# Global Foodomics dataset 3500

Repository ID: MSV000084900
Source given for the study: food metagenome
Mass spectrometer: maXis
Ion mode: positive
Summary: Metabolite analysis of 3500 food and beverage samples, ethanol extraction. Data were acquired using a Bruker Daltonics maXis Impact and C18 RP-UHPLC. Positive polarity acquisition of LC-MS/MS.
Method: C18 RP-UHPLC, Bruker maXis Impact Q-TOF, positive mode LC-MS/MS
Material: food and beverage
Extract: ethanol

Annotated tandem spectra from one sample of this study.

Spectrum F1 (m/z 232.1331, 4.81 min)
strong (>30%): 147.0437 [C9H7O2+]
medium (5-30%): 91.0543 [C7H7+] 119.0489 [C8H7O+] 148.0470 232.1327 [C14H18NO2+ (precursor)]
Interpretation: Composition C14H18NO2+; not identified further. Class: Cinnamic acids and derivatives. (p = 1.00)

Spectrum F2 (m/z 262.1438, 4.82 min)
strong (>30%): 145.0280 [C9H5O2+] 177.0544 [C10H9O3+]
medium (5-30%): 117.0333 [C8H5O+] 146.0317 149.0592 [C9H9O2+] 178.0581 262.1436 [C15H20NO3+ (precursor)]
Interpretation: Composition C15H20NO3+; not identified further. (p = 1.00)

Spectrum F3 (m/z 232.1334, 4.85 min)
strong (>30%): 119.0493 [C8H7O+] 147.0436 [C9H7O2+]
medium (5-30%): 91.0542 [C7H7+] 148.0473 204.1022 [C12H14NO2+] 232.1326 [C14H18NO2+ (precursor)]
Interpretation: Composition C14H18NO2+; not identified further. (p = 1.00)

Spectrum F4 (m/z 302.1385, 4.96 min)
strong (>30%): 201.0545 [C12H9O3+]
medium (5-30%): 112.0744 115.0546 [C9H7+] 135.0449 143.0494 [C10H7O+] 159.0437 [C10H7O2+] 171.0445 [C11H7O2+] 173.0576 202.0229 202.0571 302.1411 [C17H20NO4+ (precursor)]
weak (<5%): 203.0361
Interpretation: Composition C17H20NO4+; not identified further. (p = 1.00)

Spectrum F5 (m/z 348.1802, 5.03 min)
strong (>30%): 112.0752 [C6H10NO+] 135.0439 330.1714
medium (5-30%): 86.0973 [C5H12N+] 113.0777 136.0478 149.0229 [C8H5O3+] 168.1381 [C10H18NO+] 175.0392 [C10H7O3+] 199.0761 201.0551 [C12H9O3+] 202.0603 203.0720 227.0718 245.0803 [C14H13O4+] 288.1592 [C17H22NO3+] 332.0567 346.2039
Interpretation: C19H26NO5+; most likely C19H25NO5 as [M+H]+. No structure assigned. Class: Benzodioxoles. (p = 0.95).
Structure candidates for C19H25NO5 [M+H]+, most likely first: O=C(C=CCCC(O)C(O)c1ccc2c(c1)OCO2)N1CCCCC1 (in silico) 18% | other 82%

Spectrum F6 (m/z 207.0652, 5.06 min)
strong (>30%): 121.0650 [C8H9O+] 149.0234 [C8H5O3+] 163.0383 [C9H7O3+] 164.0464 [C9H8O3+•] 192.0416 [C10H8O4+•] 207.0648 [C11H11O4+ (precursor)]
medium (5-30%): 91.0539 118.0413 121.0296 134.0352 135.0449 136.0517 146.0373 148.0511 [C9H8O2+•] 151.0755 [C9H11O2+] 162.0318 [C9H6O3+•] 163.0749 [C10H11O2+] 191.0347
Interpretation: [M+H]+ of Citropten (C11H10O4); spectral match. COc1cc(OC)c2ccc(=O)oc2c1 Isomers are not excluded.

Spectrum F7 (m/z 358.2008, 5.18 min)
strong (>30%): 135.0437 358.2015 [C21H28NO4+ (precursor)]
medium (5-30%): 86.0979 112.0758 [C6H10NO+] 131.0494 [C9H7O+] 133.0603 136.0486 149.0238 [C8H5O3+] 201.0550 [C12H9O3+] 213.0914 [C14H13O2+]
weak (<5%): 151.0415 173.0632 178.1237 185.0576 194.1538 [C12H20NO+]
Interpretation: Composition C21H28NO4+; not identified further. (p = 1.00)

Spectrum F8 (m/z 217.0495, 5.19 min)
strong (>30%): 174.0308 [C10H6O3+•] 202.0259 [C11H6O4+•]
medium (5-30%): 118.0413 146.0355 203.0291 217.0491 [C12H9O4+ (precursor)]
Interpretation: Neutral formula C12H8O4 ([M+H]+); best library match Bergapten, SMILES COc1c2ccoc2cc2oc(=O)ccc12. The spectrum does not separate it from Isobergaptene (COc1cc2occc2c2oc(=O)ccc12).

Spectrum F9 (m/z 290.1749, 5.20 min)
strong (>30%): 137.0595 [C8H9O2+]
medium (5-30%): 122.0361 138.0636 138.0913 [C8H12NO+] 154.1221 [C9H16NO+] 290.1750 [C17H24NO3+ (precursor)]
Interpretation: Composition C17H24NO3+; not identified further. (p = 0.99)

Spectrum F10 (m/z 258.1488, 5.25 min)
strong (>30%): 173.0595 [C11H9O2+]
medium (5-30%): 107.0488 [C7H7O+] 115.0540 [C9H7+] 117.0695 [C9H9+] 131.0489 [C9H7O+] 145.0644 [C10H9O+] 151.0986 152.1059 [C9H14NO+] 155.0600 174.0626 258.1483 [C16H20NO2+ (precursor)]
Interpretation: Composition C16H20NO2+; not identified further. (p = 1.00)

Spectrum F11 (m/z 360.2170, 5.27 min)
strong (>30%): 86.0966 [C5H12N+] 135.0439 165.0545 [C9H9O3+]
medium (5-30%): 136.0465 149.0217 150.0301 166.0573 229.1210 257.1179 [C16H17O3+] 360.2163 [C21H30NO4+ (precursor)]
weak (<5%): 87.1008 151.0748 [C9H11O2+] 161.0604 [C10H9O2+] 173.0602 [C11H9O2+] 187.0743 [C12H11O2+]
Interpretation: Composition C21H30NO4+; not identified further. (p = 0.93)

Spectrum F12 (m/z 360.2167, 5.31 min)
strong (>30%): 86.0968 [C5H12N+] 135.0435 149.0231 [C8H5O3+] 165.0544 [C9H9O3+]
medium (5-30%): 112.0763 [C6H10NO+] 131.0497 [C9H7O+] 136.0455 140.1093 147.0436 [C9H7O2+] 161.0609 164.1084 175.0420 177.0919 199.0751 [C13H11O2+] 205.0873 229.1214 [C15H17O2+] 358.2046 360.2149 [C21H30NO4+ (precursor)]
Interpretation: Composition C21H30NO4+; not identified further. (p = 0.93)

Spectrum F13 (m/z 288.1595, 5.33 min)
strong (>30%): 137.0594 [C8H9O2+] 203.0701 [C12H11O3+]
medium (5-30%): 115.0542 [C9H7+] 143.0489 [C10H7O+] 160.0515 [C10H8O2+•] 161.0587 [C10H9O2+] 171.0439 [C11H7O2+] 175.0752 [C11H11O2+] 188.0466 [C11H8O3+•] 204.0737 288.1590 [C17H22NO3+ (precursor)]
weak (<5%): 152.1066 [C9H14NO+]
Interpretation: Composition C17H22NO3+; not identified further. (p = 1.00)

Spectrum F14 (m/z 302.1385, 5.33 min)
strong (>30%): 112.0758 [C6H10NO+] 175.0389 [C10H7O3+] 199.0398
medium (5-30%): 113.0794 131.0488 [C9H7O+] 135.0449 141.0691 [C11H9+] 145.0285 [C9H5O2+] 161.0590 [C10H9O2+] 163.0397 [C9H7O3+] 169.0645 [C12H9O+] 176.0419 189.0537 [C11H9O3+] 197.0569 215.0715 217.0498 [C12H9O4+] 284.1285 [C17H18NO3+] 302.1393 [C17H20NO4+ (precursor)]
Interpretation: C17H20NO4+; most likely C17H19NO4 as [M+H]+. No structure assigned. (p = 0.98)

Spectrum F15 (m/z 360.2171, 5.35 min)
strong (>30%): 86.0967 [C5H12N+] 135.0438 360.2173 [C21H30NO4+ (precursor)]
medium (5-30%): 112.0760 [C6H10NO+] 136.0470 229.1222 [C15H17O2+] 257.1164 [C16H17O3+] 330.1691 [C19H24NO4+]
Interpretation: Composition C21H30NO4+; not identified further. Class: Benzodioxoles. (p = 1.00)

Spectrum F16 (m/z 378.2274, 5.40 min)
strong (>30%): 86.0966 [C5H12N+] 135.0434 360.2178 [C21H30NO4+]
medium (5-30%): 107.0860 [C8H11+] 112.0770 131.0474 136.0473 173.0598 [C11H9O2+] 229.1238 239.1081 257.1189 275.1306 361.2214
weak (<5%): 135.0776 161.0610
Interpretation: C21H32NO5+; most likely C21H31NO5 as [M+H]+. No structure assigned. (p = 0.99).
Structure candidates for C21H31NO5 [M+H]+, most likely first: O=C(CCCCCCC(O)C(O)c1ccc2c(c1)OCO2)N1CCCCC1 (in silico) 19% | other 81%

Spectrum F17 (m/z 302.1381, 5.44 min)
strong (>30%): 112.0758 [C6H10NO+] 169.0645 [C12H9O+] 175.0389 [C10H7O3+] 199.0406
medium (5-30%): 86.0967 [C5H12N+] 95.0838 131.0494 [C9H7O+] 133.1007 [C10H13+] 135.0424 137.0600 [C8H9O2+] 141.0697 [C11H9+] 145.0265 149.0216 154.1243 189.0543 [C11H9O3+] 191.0683 201.0544 [C12H9O3+] 201.0929
Interpretation: C17H20NO4+; most likely C17H19NO4 as [M+H]+. No structure assigned. (p = 0.95)

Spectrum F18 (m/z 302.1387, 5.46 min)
strong (>30%): 112.0757 [C6H10NO+] 131.0484 [C9H7O+] 175.0393 [C10H7O3+] 199.0400
medium (5-30%): 86.0967 [C5H12N+] 135.0459 137.0584 141.0669 145.0294 154.1237 159.0439 [C10H7O2+] 161.0600 [C10H9O2+] 169.0629 173.0598 [C11H9O2+] 176.0429 189.0546 [C11H9O3+] 217.0529 284.1283 [C17H18NO3+]
Interpretation: C17H20NO4+; most likely C17H19NO4 as [M+H]+. No structure assigned. (p = 0.98)

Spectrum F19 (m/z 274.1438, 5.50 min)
strong (>30%): 135.0437
medium (5-30%): 124.0756 [C7H10NO+] 136.0470 139.0990 274.1438 [C16H20NO3+ (precursor)]
Interpretation: Composition C16H20NO3+; not identified further. Class: Benzodioxoles. (p = 1.00)

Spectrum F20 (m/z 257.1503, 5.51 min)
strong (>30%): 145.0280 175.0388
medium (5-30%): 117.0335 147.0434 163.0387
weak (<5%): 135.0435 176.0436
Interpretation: Unknown.
